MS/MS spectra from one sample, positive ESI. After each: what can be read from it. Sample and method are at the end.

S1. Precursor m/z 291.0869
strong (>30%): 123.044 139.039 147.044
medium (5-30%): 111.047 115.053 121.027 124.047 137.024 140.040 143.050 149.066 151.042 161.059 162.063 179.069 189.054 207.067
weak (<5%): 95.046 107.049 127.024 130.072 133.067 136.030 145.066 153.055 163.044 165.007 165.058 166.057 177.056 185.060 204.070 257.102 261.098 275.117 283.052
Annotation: Tentative: epicatechin (C15H14O6, [M+H]+), Oc1cc(O)c2c(c1)OC(c1ccc(O)c(O)c1)C(O)C2, or a close isomer. The isomer 3`,4,4`,5,7-Pentahydroxyflavan (Oc1cc(O)c2c(c1)OC(c1ccc(O)c(O)c1)CC2O) fits about as well. Observed at 2.0 min.
Annotated peaks: m/z 115.053 C9H7+ loss of C6H8O6 | m/z 123.044 C7H7O2+ loss of C8H8O4 | m/z 137.024 C7H5O3+ loss of C8H10O3 | m/z 139.039 C7H7O3+ loss of C8H8O3 | m/z 143.050 C10H7O+ loss of C5H8O5 | m/z 147.044 C9H7O2+ loss of C6H8O4 | m/z 153.055 C8H9O3+ loss of C7H6O3 | m/z 161.059 C10H9O2+ loss of C5H6O4 | m/z 189.054 C11H9O3+ loss of C4H6O3 | m/z 207.067 C11H11O4+ loss of C4H4O2

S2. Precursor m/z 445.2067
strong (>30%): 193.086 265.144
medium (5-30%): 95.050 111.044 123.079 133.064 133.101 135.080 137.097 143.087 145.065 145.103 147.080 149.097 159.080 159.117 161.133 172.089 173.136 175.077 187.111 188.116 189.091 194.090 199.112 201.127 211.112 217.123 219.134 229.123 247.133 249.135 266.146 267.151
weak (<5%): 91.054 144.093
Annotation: [M+H]+ of C21H32O10; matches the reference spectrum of CC(C=CC1(O)C2(C)COC1(C)CC(OC1OC(CO)C(O)C(O)C1O)C2)=CC(=O)O. Regioisomers cannot be ruled out by MS2. Observed at 2.5 min.
Annotated peaks: m/z 95.050 C6H7O+ | m/z 111.044 C6H7O2+ | m/z 135.080 C9H11O+ | m/z 145.065 C10H9O+ | m/z 147.080 C10H11O+ | m/z 159.080 C11H11O+ | m/z 159.117 C12H15+ | m/z 187.111 C13H15O+ | m/z 189.091 C12H13O2+ | m/z 193.086 C11H13O3+ | m/z 199.112 C14H15O+ | m/z 201.127 C14H17O+ | m/z 211.112 C15H15O+ | m/z 217.123 C14H17O2+ | m/z 229.123 C15H17O2+ | m/z 247.133 C15H19O3+ loss of C6H14O7 | m/z 265.144 C15H21O4+ loss of C6H12O6

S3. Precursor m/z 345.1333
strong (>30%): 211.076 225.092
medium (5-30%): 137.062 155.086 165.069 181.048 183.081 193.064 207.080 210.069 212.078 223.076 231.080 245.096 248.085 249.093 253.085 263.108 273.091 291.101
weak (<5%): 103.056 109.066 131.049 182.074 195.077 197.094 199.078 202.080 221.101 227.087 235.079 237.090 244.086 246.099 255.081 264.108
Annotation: C19H21O6+; most likely C19H20O6 as [M+H]+. No structure assigned. Observed at 2.7 min.
Annotated peaks: m/z 131.049 C9H7O+ | m/z 155.086 C12H11+ loss of C7H10O6 | m/z 165.069 C13H9+ loss of C6H12O6 | m/z 181.048 C9H9O4+ loss of C10H12O2 | m/z 183.081 C13H11O+ loss of C6H10O5 | m/z 193.064 C14H9O+ loss of C5H12O5 | m/z 207.080 C15H11O+ loss of C4H10O5 | m/z 211.076 C14H11O2+ loss of C5H10O4 | m/z 223.076 C15H11O2+ loss of C4H10O4 | m/z 225.092 C15H13O2+ loss of C4H8O4 | m/z 227.087 C18H11+ loss of CH10O6 | m/z 231.080 C17H11O+ loss of C2H10O5 | m/z 237.090 C16H13O2+ loss of C3H8O4 | m/z 245.096 C18H13O+ loss of CH8O5 | m/z 253.085 C16H13O3+ loss of C3H8O3 | m/z 263.108 C18H15O2+ loss of CH6O4 | m/z 273.091 C19H13O2+ loss of H8O4 | m/z 291.101 C19H15O3+ loss of 3 H2O
Structure candidates for C19H20O6 [M+H]+, most likely first: 14% carpinontriol B, O=C1CCc2ccc(O)c(c2)-c2cc(ccc2O)CC(O)C(O)C1O | 11% Carpinontriol A, O=C1CC(O)C(O)Cc2ccc(O)c(c2)-c2cc(ccc2O)CC1O | 5% O=C1CC(O)Cc2ccc(O)c(c2)-c2cc(ccc2O)CC(O)C1O | 70% not listed

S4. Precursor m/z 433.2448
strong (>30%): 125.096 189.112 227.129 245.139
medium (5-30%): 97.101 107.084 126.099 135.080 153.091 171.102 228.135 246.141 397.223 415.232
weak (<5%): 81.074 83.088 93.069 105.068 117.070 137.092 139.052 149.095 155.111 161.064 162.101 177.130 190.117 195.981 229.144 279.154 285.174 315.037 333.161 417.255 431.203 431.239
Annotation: Best ion formula, uncertain: C21H37O9+. Observed at 4.3 min.
Annotated peaks: m/z 97.101 C7H13+ | m/z 125.096 C8H13O+ | m/z 135.080 C9H11O+ | m/z 153.091 C9H13O2+ | m/z 171.102 C9H15O3+ | m/z 189.112 C9H17O4+ | m/z 227.129 C12H19O4+ | m/z 245.139 C12H21O5+ loss of C9H16O4 | m/z 397.223 C21H33O7+ loss of 2 H2O | m/z 415.232 C21H35O8+ loss of H2O

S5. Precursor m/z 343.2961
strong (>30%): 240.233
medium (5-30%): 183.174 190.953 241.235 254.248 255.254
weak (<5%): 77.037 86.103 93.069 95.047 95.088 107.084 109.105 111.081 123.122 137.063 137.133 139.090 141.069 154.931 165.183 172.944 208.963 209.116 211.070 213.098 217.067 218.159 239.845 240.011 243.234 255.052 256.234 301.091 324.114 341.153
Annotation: The ion is C19H39N2O3+. Class: Carboxylic acids and derivatives. Observed at 5.0 min.
Annotated peaks: m/z 183.174 C12H23O+ loss of C7H16N2O2 | m/z 240.233 C15H30NO+ loss of C4H9NO2 | m/z 254.248 C16H32NO+ loss of C3H7NO2

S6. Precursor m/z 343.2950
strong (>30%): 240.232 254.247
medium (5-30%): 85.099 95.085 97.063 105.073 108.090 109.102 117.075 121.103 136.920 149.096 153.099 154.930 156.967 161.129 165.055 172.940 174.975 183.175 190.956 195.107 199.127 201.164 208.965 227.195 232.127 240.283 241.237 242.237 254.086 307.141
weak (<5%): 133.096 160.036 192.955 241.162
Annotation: The ion is C19H39N2O3+. Class: Carboxylic acids and derivatives. Observed at 5.1 min.
Annotated peaks: m/z 95.085 C7H11+ | m/z 149.096 C10H13O+ loss of C9H26N2O2 | m/z 161.129 C7H17N2O2+ loss of C12H22O | m/z 183.175 C12H23O+ loss of C7H16N2O2 | m/z 240.232 C15H30NO+ loss of C4H9NO2 | m/z 254.247 C16H32NO+ loss of C3H7NO2

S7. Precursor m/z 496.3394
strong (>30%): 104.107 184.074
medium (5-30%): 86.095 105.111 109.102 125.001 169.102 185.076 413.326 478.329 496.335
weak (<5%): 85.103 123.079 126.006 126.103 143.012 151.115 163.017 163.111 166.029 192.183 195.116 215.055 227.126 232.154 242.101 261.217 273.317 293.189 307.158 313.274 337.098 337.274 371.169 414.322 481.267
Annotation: lysophosphatidylcholine; LPC 16:0; C24H50NO7P; [M+H]+. Observed at 6.3 min.
Annotated peaks: m/z 104.107 C5H14NO+ | m/z 109.102 C8H13+ | m/z 163.111 C11H15O+ | m/z 169.102 C13H13+ | m/z 184.074 C5H15NO4P+ | m/z 195.116 C15H15+ | m/z 232.154 C11H22NO4+ | m/z 313.274 C19H37O3+ loss of C5H14NO4P | m/z 337.274 C21H37O3+ loss of C3H14NO4P | m/z 478.329 C24H49NO6P+ loss of H2O | m/z 496.335 precursor

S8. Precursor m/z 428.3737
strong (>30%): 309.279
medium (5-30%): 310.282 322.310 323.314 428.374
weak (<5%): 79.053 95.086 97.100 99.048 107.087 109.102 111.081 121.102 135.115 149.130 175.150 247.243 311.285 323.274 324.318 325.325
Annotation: The ion is C25H50NO4+. Observed at 6.4 min.
Annotated peaks: m/z 309.279 C20H37O2+ loss of C5H13NO2 | m/z 322.310 C21H40NO+ loss of C4H10O3 | m/z 428.374 precursor
Structure candidates for C25H50NO4 [M]+, most likely first: 35% CCCCCCCCC=CCCCCCCCC(=O)OCC[N+](C)(CCO)CCO | 4% CCCCCCCCC=CCCCCCCCC(=O)OCC[N+](C)(C)CC(O)CO | 61% not listed

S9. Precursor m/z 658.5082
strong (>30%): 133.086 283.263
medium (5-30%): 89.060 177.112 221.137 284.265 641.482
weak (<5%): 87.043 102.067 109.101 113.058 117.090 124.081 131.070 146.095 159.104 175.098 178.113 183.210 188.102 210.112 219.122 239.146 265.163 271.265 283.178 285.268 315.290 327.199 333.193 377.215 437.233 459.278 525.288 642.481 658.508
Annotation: C33H72NO11+; most likely C33H68O11 as [M+NH4]+. No structure assigned. Class: Organooxygen compounds. Observed at 6.6 min.
Annotated peaks: m/z 89.060 C4H9O2+ | m/z 221.137 C10H21O5+ | m/z 459.278 C20H43O11+ loss of C13H29N | m/z 641.482 C33H69O11+ loss of NH3 | m/z 658.508 precursor
Structure candidates for C33H68O11 [M+NH4]+, most likely first: 49% C13-Alcohol-10-ethoxylate, CCCCCCCCCCCCCOCCOCCOCCOCCOCCOCCOCCOCCOCCOCCO | 6% CC(C)CCCCCCCCCCOCCOCCOCCOCCOCCOCCOCCOCCOCCOCCO | 45% not listed

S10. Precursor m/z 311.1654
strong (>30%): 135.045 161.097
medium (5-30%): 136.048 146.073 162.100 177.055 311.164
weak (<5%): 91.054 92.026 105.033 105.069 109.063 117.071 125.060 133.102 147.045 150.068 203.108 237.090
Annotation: [M+H]+, C20H22O3, COc1ccc(C(=O)CC(=O)c2ccc(C(C)(C)C)cc2)cc1, Avobenzone [level 2]. Belongs to Linear 1,3-diarylpropanoids. Observed at 7.1 min.
Annotated peaks: m/z 105.033 C7H5O+ benzoyl | m/z 117.071 C9H9+ loss of C11H14O3 | m/z 135.045 C8H7O2+ methylenedioxybenzyl or methoxybenzoyl | m/z 161.097 C11H13O+ from *C(=O)c1ccc(C(C)(C)C)cc1 | m/z 177.055 C10H9O3+ from *C(=O)CC(=O)c1ccc(OC)cc1 | m/z 311.164 precursor

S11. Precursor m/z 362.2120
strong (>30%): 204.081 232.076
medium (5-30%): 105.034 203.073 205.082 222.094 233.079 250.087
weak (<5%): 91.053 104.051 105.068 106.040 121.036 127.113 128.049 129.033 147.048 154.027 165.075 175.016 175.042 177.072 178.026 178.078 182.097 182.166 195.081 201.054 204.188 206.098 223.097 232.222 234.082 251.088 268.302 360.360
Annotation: Level 3: C24H27NO2 | [M+H]+ | Octocrylene or isomer | CCCCC(CC)COC(=O)C(C#N)=C(c1ccccc1)c1ccccc1. Observed at 7.2 min.
Annotated peaks: m/z 105.034 C7H5O+ | m/z 182.097 C13H12N+ loss of C11H16O2 | m/z 204.081 C15H10N+ loss of C9H18O2 | m/z 206.098 C15H12N+ loss of C9H16O2 | m/z 232.076 C16H10NO+ loss of C8H18O | m/z 250.087 C16H12NO2+ loss of C8H16

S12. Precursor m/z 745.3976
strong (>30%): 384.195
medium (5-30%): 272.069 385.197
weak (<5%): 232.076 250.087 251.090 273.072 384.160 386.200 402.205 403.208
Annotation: The ion is C48H54N2NaO4+. Class: Benzene and substituted derivatives. Observed at 7.2 min.

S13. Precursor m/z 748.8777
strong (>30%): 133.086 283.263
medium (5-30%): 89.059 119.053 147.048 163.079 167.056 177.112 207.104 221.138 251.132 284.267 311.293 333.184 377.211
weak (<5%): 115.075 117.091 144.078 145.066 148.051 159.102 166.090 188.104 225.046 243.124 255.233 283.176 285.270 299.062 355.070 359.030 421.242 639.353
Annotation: Unassigned. Observed at 8.1 min.

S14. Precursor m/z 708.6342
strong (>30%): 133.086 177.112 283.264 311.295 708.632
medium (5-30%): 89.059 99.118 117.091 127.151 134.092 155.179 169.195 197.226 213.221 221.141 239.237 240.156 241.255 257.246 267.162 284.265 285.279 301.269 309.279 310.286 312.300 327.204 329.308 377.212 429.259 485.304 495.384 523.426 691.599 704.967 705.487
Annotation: C40H86NO8+; most likely C40H82O8 as [M+NH4]+. No structure assigned. Class: Organooxygen compounds. Observed at 8.7 min.
Annotated peaks: m/z 99.118 C7H15+ | m/z 117.091 C6H13O2+ | m/z 155.179 C11H23+ | m/z 169.195 C12H25+ | m/z 197.226 C14H29+ | m/z 213.221 C14H29O+ | m/z 239.237 C16H31O+ | m/z 285.279 C18H37O2+ | m/z 309.279 C20H37O2+ | m/z 311.295 C20H39O2+ | m/z 329.308 C23H39N+• | m/z 708.632 precursor
Structure candidates for C40H82O8 [M+NH4]+, most likely first: 15% CCCCCCCCCCCCCCOCCOCCOCCOCCOCCOCCOCCOCCCCCCCCCCCC (in silico) | 85% not listed

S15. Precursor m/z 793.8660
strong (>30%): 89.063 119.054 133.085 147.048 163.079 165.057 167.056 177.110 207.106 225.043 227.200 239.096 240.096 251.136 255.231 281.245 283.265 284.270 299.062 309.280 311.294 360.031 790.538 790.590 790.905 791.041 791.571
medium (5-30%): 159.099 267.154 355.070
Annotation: Unassigned. Observed at 9.5 min.

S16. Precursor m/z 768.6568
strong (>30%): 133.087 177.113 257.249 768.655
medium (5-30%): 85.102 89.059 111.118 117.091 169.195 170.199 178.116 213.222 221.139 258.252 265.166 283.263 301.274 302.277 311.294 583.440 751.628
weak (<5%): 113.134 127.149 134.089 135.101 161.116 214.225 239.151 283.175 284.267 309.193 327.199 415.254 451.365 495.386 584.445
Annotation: C42H90NO10+; most likely C42H86O10 as [M+NH4]+. No structure assigned. Class: Organooxygen compounds. Observed at 9.5 min.
Annotated peaks: m/z 85.102 C6H13+ | m/z 111.118 C8H15+ | m/z 113.134 C8H17+ | m/z 117.091 C6H13O2+ | m/z 127.149 C9H19+ | m/z 135.101 C6H15O3+ | m/z 169.195 C12H25+ | m/z 213.222 C14H29O+ | m/z 257.249 C16H33O2+ | m/z 265.166 C12H25O6+ | m/z 283.175 C12H27O7+ | m/z 301.274 C18H37O3+ | m/z 309.193 C14H29O7+ | m/z 311.294 C20H39O2+ | m/z 415.254 C18H39O10+ | m/z 451.365 C24H51O7+ | m/z 583.440 C30H63O10+ loss of C12H27N | m/z 751.628 C42H87O10+ loss of NH3 | m/z 768.655 precursor
Structure candidates for C42H86O10 [M+NH4]+, most likely first: 48% CCCCCCCCCCCCOCCOCCOCCOCCOCCOCCOCCOCCOCCOCCCCCCCCCCCC | 5% CCCCCCCCCCCCCCCCCCCCCCCCOCCOCCOCCOCCOCCOCCOCCOCCOCCO | 47% not listed

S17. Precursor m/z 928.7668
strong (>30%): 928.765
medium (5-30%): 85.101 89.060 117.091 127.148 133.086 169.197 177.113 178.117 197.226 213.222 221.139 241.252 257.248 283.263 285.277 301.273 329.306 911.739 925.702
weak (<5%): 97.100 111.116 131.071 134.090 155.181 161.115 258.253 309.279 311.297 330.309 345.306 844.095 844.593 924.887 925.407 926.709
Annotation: C50H106NO13+; most likely C50H102O13 as [M+NH4]+. No structure assigned. Class: Organooxygen compounds. Observed at 9.9 min.
Annotated peaks: m/z 85.101 C6H13+ | m/z 97.100 C7H13+ | m/z 111.116 C8H15+ | m/z 117.091 C6H13O2+ | m/z 127.148 C9H19+ | m/z 131.071 C6H11O3+ | m/z 197.226 C14H29+ | m/z 213.222 C14H29O+ | m/z 241.252 C16H33O+ | m/z 257.248 C16H33O2+ | m/z 285.277 C18H37O2+ | m/z 301.273 C18H37O3+ | m/z 309.279 C20H37O2+ | m/z 329.306 C20H41O3+ | m/z 911.739 C50H103O13+ loss of NH3 | m/z 928.765 precursor
Structure candidates for C50H102O13 [M+NH4]+, most likely first: 17% CCCCCCCCCCCCCCOCCOCCOCCOCCOCCOCCOCCOCCOCCOCCOCCOCCOCCCCCCCCCCCC (in silico) | 83% not listed

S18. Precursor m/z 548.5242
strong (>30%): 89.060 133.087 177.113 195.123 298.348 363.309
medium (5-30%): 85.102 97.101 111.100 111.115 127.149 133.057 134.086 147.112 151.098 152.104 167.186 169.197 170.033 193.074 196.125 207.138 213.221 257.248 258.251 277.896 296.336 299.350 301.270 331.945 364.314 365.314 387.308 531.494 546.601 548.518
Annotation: The ion is C32H70NO5+. Observed at 9.9 min.
Annotated peaks: m/z 85.102 C6H13+ | m/z 97.101 C7H13+ | m/z 127.149 C9H19+ | m/z 195.123 C8H19O5+ | m/z 213.221 C14H29O+ | m/z 257.248 C16H33O2+ | m/z 298.348 C20H44N+ | m/z 363.309 C20H43O5+ loss of C12H27N

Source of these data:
Organism: Homo sapiens
Acquired on: maXis
Preparation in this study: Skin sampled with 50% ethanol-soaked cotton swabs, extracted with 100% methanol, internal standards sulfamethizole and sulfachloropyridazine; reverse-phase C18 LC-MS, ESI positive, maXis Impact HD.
Sample: method: reverse phase C18, ESI positive, maXis Impact HD; clinical group: transplant recipients, chronic illness; treatment: immunosuppressant therapy after organ transplant; material: hand skin swab; side: Left; time: clinic visit; extract: methanol 100%
Data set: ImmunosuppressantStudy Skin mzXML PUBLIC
